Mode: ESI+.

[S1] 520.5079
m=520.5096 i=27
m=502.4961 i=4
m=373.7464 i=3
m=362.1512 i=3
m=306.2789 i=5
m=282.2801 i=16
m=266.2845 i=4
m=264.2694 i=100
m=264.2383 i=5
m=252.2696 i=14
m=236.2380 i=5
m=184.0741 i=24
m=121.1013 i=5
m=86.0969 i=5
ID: Ion formula C34H66NO2+; adduct and structure open. Likely class: Sphingolipids. Eluted at 12.6 min.
Assigned peaks: m/z 86.0969 C5H12N+; m/z 121.1013 C9H13+; m/z 236.2380 C16H30N+; m/z 252.2696 C17H34N+; m/z 264.2694 C18H34N+; m/z 266.2845 C18H36N+; m/z 282.2801 C18H36NO+; m/z 520.5096 C34H66NO2+ precursor

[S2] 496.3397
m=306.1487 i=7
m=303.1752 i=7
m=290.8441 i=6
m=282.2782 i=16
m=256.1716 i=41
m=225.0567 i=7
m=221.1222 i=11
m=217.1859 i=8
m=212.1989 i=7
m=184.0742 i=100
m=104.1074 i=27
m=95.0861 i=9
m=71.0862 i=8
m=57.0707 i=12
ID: Fragments are those of a lysophosphatidylcholine. Mass fits LPC 16:0, C24H50NO7P, as [M+H]+. Eluted at 12.7 min.
Assigned peaks: m/z 57.0707 C4H9+; m/z 71.0862 C5H11+; m/z 95.0861 C7H11+; m/z 104.1074 C5H14NO+; m/z 184.0742 C5H15NO4P+; m/z 256.1716 C17H22NO+

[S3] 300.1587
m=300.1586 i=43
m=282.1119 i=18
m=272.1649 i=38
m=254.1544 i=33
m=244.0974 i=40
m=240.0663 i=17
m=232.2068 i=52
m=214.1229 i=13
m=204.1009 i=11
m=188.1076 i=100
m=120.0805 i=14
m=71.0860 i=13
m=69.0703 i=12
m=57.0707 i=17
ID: Ion formula C18H22NO3+; adduct and structure open. Eluted at 12.6 min.
Assigned peaks: m/z 57.0707 C4H9+; m/z 69.0703 C5H9+; m/z 71.0860 C5H11+; m/z 120.0805 C8H10N+; m/z 188.1076 C12H14NO+; m/z 214.1229 C14H16NO+ loss of C4H6O2; m/z 244.0974 C14H14NO3+ loss of C4H8; m/z 254.1544 C17H20NO+ loss of CH2O2; m/z 272.1649 C17H22NO2+ loss of CO; m/z 300.1586 C18H22NO3+ precursor

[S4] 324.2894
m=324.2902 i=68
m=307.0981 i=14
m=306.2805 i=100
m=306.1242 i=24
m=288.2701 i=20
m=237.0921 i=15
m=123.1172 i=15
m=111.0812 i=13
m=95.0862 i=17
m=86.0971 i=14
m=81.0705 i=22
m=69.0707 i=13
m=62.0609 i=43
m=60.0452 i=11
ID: Level 3: NAE 18:2 | C20H37NO2 | [M+H]+. Eluted at 12.7 min.
Assigned peaks: m/z 60.0452 C2H6NO+; m/z 62.0609 C2H8NO+; m/z 69.0707 C5H9+; m/z 81.0705 C6H9+; m/z 95.0862 C7H11+; m/z 111.0812 C7H11O+; m/z 123.1172 C9H15+; m/z 288.2701 C20H34N+ loss of 2 H2O; m/z 306.2805 C20H36NO+ loss of H2O; m/z 324.2902 C20H38NO2+ precursor

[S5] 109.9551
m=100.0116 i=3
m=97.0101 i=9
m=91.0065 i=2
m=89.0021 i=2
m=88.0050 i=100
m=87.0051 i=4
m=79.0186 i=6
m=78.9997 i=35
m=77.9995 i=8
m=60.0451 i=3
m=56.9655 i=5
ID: Unassigned. Eluted at 12.6 min.

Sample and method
Source given for the study: cereal vinegar sediment (food)
Mass spectrometer: Q Exactive HF-X
Study design: Untargeted LC-MS/MS profiling of the metabolite composition of cereal vinegar sediment, a precipitate from traditional grain vinegar. Runs are replicate extracts of the same sediment in positive mode; the hepatoprotective mouse study is not part of these runs.
Sample metadata: extract: 80% methanol; material: cereal vinegar sediment; method: positive mode, HSS T3, Q Exactive HF-X
Title: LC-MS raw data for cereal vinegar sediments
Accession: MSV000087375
